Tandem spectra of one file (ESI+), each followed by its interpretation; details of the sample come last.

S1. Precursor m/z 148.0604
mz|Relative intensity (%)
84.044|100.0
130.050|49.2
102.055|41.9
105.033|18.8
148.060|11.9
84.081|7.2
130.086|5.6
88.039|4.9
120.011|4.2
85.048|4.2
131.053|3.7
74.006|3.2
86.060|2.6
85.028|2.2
Neutral formula C5H9NO4 ([M+H]+); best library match glutamic acid, SMILES NC(CCC(=O)O)C(=O)O. Compound class: Organic acids and derivatives / Carboxylic acids and derivatives. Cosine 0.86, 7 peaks. Elutes at 0.3 min.
Annotated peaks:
148.060 C5H10NO4+ precursor
130.050 C5H8NO3+
102.055 C4H8NO2+
85.028 C4H5O2+
84.044 C4H6NO+

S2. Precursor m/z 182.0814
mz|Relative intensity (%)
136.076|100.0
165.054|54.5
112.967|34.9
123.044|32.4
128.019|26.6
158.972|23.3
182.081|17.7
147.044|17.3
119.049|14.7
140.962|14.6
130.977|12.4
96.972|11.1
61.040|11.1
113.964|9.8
Likely formula C9H11NO3 ([M+H]+, ion C9H12NO3+). (p = 0.98). Elutes at 0.3 min.
Structure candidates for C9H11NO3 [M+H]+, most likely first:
Tyrosine, NC(Cc1ccc(O)cc1)C(=O)O 35%
o-Tyrosine, NC(Cc1ccccc1O)C(=O)O 9%
other 56%
Annotated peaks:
182.081 C9H12NO3+ precursor
165.054 C9H9O3+
147.044 C9H7O2+
136.076 C8H10NO+
123.044 C7H7O2+
119.049 C8H7O+

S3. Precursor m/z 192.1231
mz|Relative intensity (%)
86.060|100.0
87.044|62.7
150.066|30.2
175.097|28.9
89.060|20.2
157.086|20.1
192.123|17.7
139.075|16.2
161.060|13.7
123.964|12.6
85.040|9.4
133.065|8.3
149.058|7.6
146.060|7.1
Ion formula C8H18NO4+; adduct and structure open. (p = 1.00). Elutes at 0.4 min.
Structure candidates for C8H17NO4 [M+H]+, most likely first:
2-(2-hydroxyethoxy)ethyl 4-aminobutanoate, NCCCC(=O)OCCOCCO 37%
other 63%
Annotated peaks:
192.123 C8H18NO4+ precursor
175.097 C8H15O4+
157.086 C8H13O3+
139.075 C8H11O2+
89.060 C4H9O2+
87.044 C4H7O2+
86.060 C4H8NO+

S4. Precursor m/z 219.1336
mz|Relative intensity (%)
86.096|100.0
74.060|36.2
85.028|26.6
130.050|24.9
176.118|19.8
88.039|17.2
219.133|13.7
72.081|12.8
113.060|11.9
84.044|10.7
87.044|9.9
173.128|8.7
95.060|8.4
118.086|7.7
Likely formula C9H18N2O4 ([M+H]+, ion C9H19N2O4+). Class: Carboxylic acids and derivatives. (p = 0.98). Elutes at 0.4 min.
Structure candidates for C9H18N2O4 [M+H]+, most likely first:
Leu-Ser, CC(C)CC(N)C(=O)NC(CO)C(=O)O 8%
isoleucylserine, CCC(C)C(N)C(=O)NC(CO)C(=O)O 4%
other 88%
Annotated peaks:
219.133 C9H19N2O4+ precursor
173.128 C8H17N2O2+
130.050 C5H8NO3+
118.086 C5H12NO2+
113.060 C6H9O2+
95.060 C5H7N2+
88.039 C3H6NO2+
87.044 C4H7O2+
86.096 C5H12N+
85.028 C4H5O2+
84.044 C4H6NO+
74.060 C3H8NO+
72.081 C4H10N+

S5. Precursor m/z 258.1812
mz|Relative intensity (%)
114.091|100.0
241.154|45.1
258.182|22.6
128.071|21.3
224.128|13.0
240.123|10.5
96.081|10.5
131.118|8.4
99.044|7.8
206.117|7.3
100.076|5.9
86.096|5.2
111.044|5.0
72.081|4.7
Ion formula C12H24N3O3+; adduct and structure open. (p = 0.95). Elutes at 0.5 min.
Annotated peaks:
258.182 C12H24N3O3+ precursor
241.154 C12H21N2O3+
131.118 C6H15N2O+
128.071 C6H10NO2+
114.091 C6H12NO+
111.044 C6H7O2+
100.076 C5H10NO+
99.044 C5H7O2+
96.081 C6H10N+
86.096 C5H12N+
72.081 C4H10N+

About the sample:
Source given for the study: built environment
Mass spectrometer: Q Exactive
Method: C18 positive ESI Q Exactive Plus
Surface location: floor_office
Setting: research building
Extract: 50% ethanol
Material: linoleum surface swab
Study: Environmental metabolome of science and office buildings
